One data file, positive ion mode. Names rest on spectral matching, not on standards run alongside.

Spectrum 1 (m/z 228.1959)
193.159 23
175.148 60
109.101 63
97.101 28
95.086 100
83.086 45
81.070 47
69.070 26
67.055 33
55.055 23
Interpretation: Ion formula C13H26NO2+; adduct and structure open. Likely class: Fatty Acyls. Observed at 3.8 min.
Annotated peaks: 55.055 C4H7+ | 67.055 C5H7+ | 69.070 C5H9+ | 81.070 C6H9+ | 83.086 C6H11+ | 95.086 C7H11+ | 97.101 C7H13+ | 109.101 C8H13+ | 175.148 C13H19+ (2 H2O + NH3 lost) | 193.159 C13H21O+ (H2O + NH3 lost)

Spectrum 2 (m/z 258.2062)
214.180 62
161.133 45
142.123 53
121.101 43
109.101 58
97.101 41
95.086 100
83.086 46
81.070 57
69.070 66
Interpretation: Ion formula C14H28NO3+; adduct and structure open. Observed at 3.5 min.
Annotated peaks: 69.070 C5H9+ | 81.070 C6H9+ | 83.086 C6H11+ | 95.086 C7H11+ | 97.101 C7H13+ | 109.101 C8H13+ | 121.101 C9H13+ | 161.133 C12H17+ (C2H11NO3 lost) | 214.180 C12H24NO2+ (C2H4O lost)

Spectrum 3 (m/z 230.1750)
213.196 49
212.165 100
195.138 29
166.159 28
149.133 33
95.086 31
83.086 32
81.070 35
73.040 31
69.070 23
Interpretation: Ion formula C12H24NO3+; adduct and structure open. Observed at 3.5 min.
Annotated peaks: 69.070 C5H9+ | 81.070 C6H9+ | 83.086 C6H11+ | 95.086 C7H11+ | 149.133 C11H17+ (CH7NO3 lost) | 166.159 C11H20N+ (CH2O2 + H2O lost) | 195.138 C12H19O2+ (H2O + NH3 lost) | 212.165 C12H22NO2+ (H2O lost)

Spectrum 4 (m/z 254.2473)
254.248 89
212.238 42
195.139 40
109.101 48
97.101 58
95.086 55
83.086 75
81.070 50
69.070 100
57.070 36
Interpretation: Ion formula C16H32NO+; adduct and structure open. Observed at 4.2 min.
Annotated peaks: 57.070 C4H9+ | 69.070 C5H9+ | 81.070 C6H9+ | 83.086 C6H11+ | 95.086 C7H11+ | 97.101 C7H13+ | 109.101 C8H13+ | 212.238 C14H30N+ (C2H2O lost) | 254.248 C16H32NO+ precursor

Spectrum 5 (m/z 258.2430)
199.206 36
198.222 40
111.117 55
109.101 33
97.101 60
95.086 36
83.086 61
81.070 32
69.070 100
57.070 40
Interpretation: Ion formula C15H32NO2+; adduct and structure open. Observed at 3.9 min.
Annotated peaks: 57.070 C4H9+ | 69.070 C5H9+ | 81.070 C6H9+ | 83.086 C6H11+ | 95.086 C7H11+ | 97.101 C7H13+ | 109.101 C8H13+ | 111.117 C8H15+ | 198.222 C13H28N+ (C2H4O2 lost) | 199.206 C13H27O+ (C2H5NO lost)

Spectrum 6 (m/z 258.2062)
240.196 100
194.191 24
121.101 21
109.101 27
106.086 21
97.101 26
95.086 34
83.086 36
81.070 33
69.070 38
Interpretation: Ion formula C14H28NO3+; adduct and structure open. Observed at 4.1 min.
Annotated peaks: 69.070 C5H9+ | 81.070 C6H9+ | 83.086 C6H11+ | 95.086 C7H11+ | 97.101 C7H13+ | 109.101 C8H13+ | 121.101 C9H13+ | 194.191 C13H24N+ (CH2O2 + H2O lost) | 240.196 C14H26NO2+ (H2O lost)

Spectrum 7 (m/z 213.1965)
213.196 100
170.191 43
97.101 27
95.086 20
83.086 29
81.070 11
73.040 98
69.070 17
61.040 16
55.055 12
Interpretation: Ion formula C12H25N2O+; adduct and structure open. Observed at 3.7 min.
Annotated peaks: 55.055 C4H7+ | 69.070 C5H9+ | 73.040 C2H5N2O+ | 81.070 C6H9+ | 83.086 C6H11+ | 95.086 C7H11+ | 97.101 C7H13+ | 170.191 C11H24N+ (HNCO lost) | 213.196 C12H25N2O+ precursor

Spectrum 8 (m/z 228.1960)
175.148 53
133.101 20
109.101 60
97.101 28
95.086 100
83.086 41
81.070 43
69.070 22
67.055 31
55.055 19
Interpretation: Ion formula C13H26NO2+; adduct and structure open. Likely class: Fatty Acyls. Observed at 4.2 min.
Annotated peaks: 55.055 C4H7+ | 67.055 C5H7+ | 69.070 C5H9+ | 81.070 C6H9+ | 83.086 C6H11+ | 95.086 C7H11+ | 97.101 C7H13+ | 109.101 C8H13+ | 133.101 C10H13+ (C3H13NO2 lost) | 175.148 C13H19+ (2 H2O + NH3 lost)

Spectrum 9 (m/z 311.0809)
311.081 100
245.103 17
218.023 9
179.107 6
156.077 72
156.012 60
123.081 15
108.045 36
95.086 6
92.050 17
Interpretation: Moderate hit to Sulfadimethoxine, COc1cc(NS(=O)(=O)c2ccc(N)cc2)nc(OC)n1; C12H14N4O4S as [M+H]+. The formula is firmer than the structure. Ambiguous: Sulfadoxine (COc1ncnc(NS(=O)(=O)c2ccc(N)cc2)c1OC) fits too. Observed at 3.4 min.
Annotated peaks: 92.050 C6H6N+ | 108.045 C6H6NO+ | 156.012 C6H6NO2S+ | 156.077 C6H10N3O2+ | 218.023 C6H8N3O4S+ (C6H7N lost) | 245.103 C12H13N4O2+ (H2O2S lost) | 311.081 C12H15N4O4S+ precursor

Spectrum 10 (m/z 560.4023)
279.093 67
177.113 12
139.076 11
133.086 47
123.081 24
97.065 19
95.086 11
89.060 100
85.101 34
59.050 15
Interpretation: Likely formula C26H54O11 ([M+NH4]+, ion C26H58NO11+). Likely class: Organooxygen compounds. Observed at 4.2 min.
Annotated peaks: 59.050 C3H7O+ | 85.101 C6H13+ | 89.060 C4H9O2+ | 95.086 C7H11+ | 97.065 C6H9O+ | 123.081 C8H11O+ | 133.086 C6H13O3+ | 139.076 C8H11O2+ | 177.113 C8H17O4+
Possible structures for C26H54O11 [M+NH4]+ (probability): CCCCCCOCCOCCOCCOCCOCCOCCOCCOCCOCCOCCO, p=10% | not listed, p=90%

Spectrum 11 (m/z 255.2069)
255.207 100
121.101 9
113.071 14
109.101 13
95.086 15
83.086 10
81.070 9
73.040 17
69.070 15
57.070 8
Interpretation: Ion formula C14H27N2O2+; adduct and structure open. Observed at 4.1 min.
Annotated peaks: 57.070 C4H9+ | 69.070 C5H9+ | 73.040 C2H5N2O+ | 81.070 C6H9+ | 83.086 C6H11+ | 95.086 C7H11+ | 109.101 C8H13+ | 113.071 C5H9N2O+ | 121.101 C9H13+ | 255.207 C14H27N2O2+ precursor

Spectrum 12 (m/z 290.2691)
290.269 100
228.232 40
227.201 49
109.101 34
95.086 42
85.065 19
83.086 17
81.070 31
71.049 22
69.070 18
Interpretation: Level 4: C16H36NO3+. Observed at 3.6 min.
Annotated peaks: 69.070 C5H9+ | 71.049 C4H7O+ | 81.070 C6H9+ | 83.086 C6H11+ | 85.065 C5H9O+ | 95.086 C7H11+ | 109.101 C8H13+ | 227.201 C14H27O2+ (C2H9NO lost) | 228.232 C14H30NO+ (C2H6O2 lost) | 290.269 C16H36NO3+ precursor

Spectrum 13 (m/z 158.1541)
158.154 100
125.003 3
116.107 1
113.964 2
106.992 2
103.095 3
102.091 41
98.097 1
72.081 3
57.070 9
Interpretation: Ion formula C9H20NO+; adduct and structure open. Observed at 3.7 min.
Annotated peaks: 57.070 C4H9+ | 72.081 C4H10N+ (C5H10O lost) | 102.091 C5H12NO+ (C4H8 lost) | 158.154 C9H20NO+ precursor

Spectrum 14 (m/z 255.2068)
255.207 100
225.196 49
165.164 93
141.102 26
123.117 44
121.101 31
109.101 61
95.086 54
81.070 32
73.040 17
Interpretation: Best ion formula, uncertain: C14H27N2O2+. Observed at 3.4 min.
Annotated peaks: 73.040 C2H5N2O+ | 81.070 C6H9+ | 95.086 C7H11+ | 109.101 C8H13+ | 121.101 C9H13+ | 123.117 C9H15+ | 141.102 C7H13N2O+ | 165.164 C12H21+ (C2H6N2O2 lost) | 225.196 C13H25N2O+ (CH2O lost) | 255.207 C14H27N2O2+ precursor

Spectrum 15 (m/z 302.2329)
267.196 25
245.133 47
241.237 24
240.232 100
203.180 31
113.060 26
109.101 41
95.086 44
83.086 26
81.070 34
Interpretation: Ion formula C16H32NO4+; adduct and structure open. Observed at 4.3 min.
Annotated peaks: 81.070 C6H9+ | 83.086 C6H11+ | 95.086 C7H11+ | 109.101 C8H13+ | 113.060 C6H9O2+ | 203.180 C15H23+ (CH9NO4 lost) | 240.232 C15H30NO+ (CH2O3 lost) | 267.196 C16H27O3+ (H2O + NH3 lost)

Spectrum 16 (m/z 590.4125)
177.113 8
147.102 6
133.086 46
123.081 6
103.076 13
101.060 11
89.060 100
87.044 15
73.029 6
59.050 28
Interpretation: Likely formula C27H56O12 ([M+NH4]+, ion C27H60NO12+). Likely class: Organooxygen compounds. Observed at 3.4 min.
Annotated peaks: 59.050 C3H7O+ | 73.029 C3H5O2+ | 87.044 C4H7O2+ | 89.060 C4H9O2+ | 101.060 C5H9O2+ | 103.076 C5H11O2+ | 123.081 C8H11O+ | 133.086 C6H13O3+ | 147.102 C7H15O3+ | 177.113 C8H17O4+

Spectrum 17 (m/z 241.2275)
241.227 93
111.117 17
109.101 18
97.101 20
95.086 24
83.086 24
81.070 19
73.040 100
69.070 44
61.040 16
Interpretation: Best ion formula, uncertain: C14H29N2O+. Observed at 4.0 min.
Annotated peaks: 69.070 C5H9+ | 73.040 C2H5N2O+ | 81.070 C6H9+ | 83.086 C6H11+ | 95.086 C7H11+ | 97.101 C7H13+ | 109.101 C8H13+ | 111.117 C8H15+ | 241.227 C14H29N2O+ precursor

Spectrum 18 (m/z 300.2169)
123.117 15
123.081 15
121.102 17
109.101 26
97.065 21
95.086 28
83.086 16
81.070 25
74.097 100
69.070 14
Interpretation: Ion formula C16H30NO4+; adduct and structure open. Observed at 3.8 min.
Annotated peaks: 69.070 C5H9+ | 81.070 C6H9+ | 83.086 C6H11+ | 95.086 C7H11+ | 97.065 C6H9O+ | 109.101 C8H13+ | 121.102 C9H13+ | 123.081 C8H11O+ | 123.117 C9H15+

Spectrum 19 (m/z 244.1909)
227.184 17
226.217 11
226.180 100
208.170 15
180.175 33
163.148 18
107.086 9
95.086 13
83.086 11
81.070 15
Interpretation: Likely formula C13H25NO3 ([M+H]+, ion C13H26NO3+). Likely class: Fatty Acyls. Observed at 3.7 min.
Annotated peaks: 81.070 C6H9+ | 83.086 C6H11+ | 95.086 C7H11+ | 107.086 C8H11+ | 163.148 C12H19+ (CH7NO3 lost) | 180.175 C12H22N+ (CH2O2 + H2O lost) | 208.170 C13H22NO+ (2 H2O lost) | 226.180 C13H24NO2+ (H2O lost)
Possible structures for C13H25NO3 [M+H]+ (probability): 13-amino-13-oxotridecanoic acid, NC(=O)CCCCCCCCCCCC(=O)O (in silico), p=21% | not listed, p=79%

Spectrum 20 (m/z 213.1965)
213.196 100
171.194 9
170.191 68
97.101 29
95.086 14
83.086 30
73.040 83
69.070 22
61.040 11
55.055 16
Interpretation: No annotation. Observed at 3.8 min.

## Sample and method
MS platform: Q Exactive
Run type: blank
Data set: U19 T1000 Serum Untargeted Metabolomics
MassIVE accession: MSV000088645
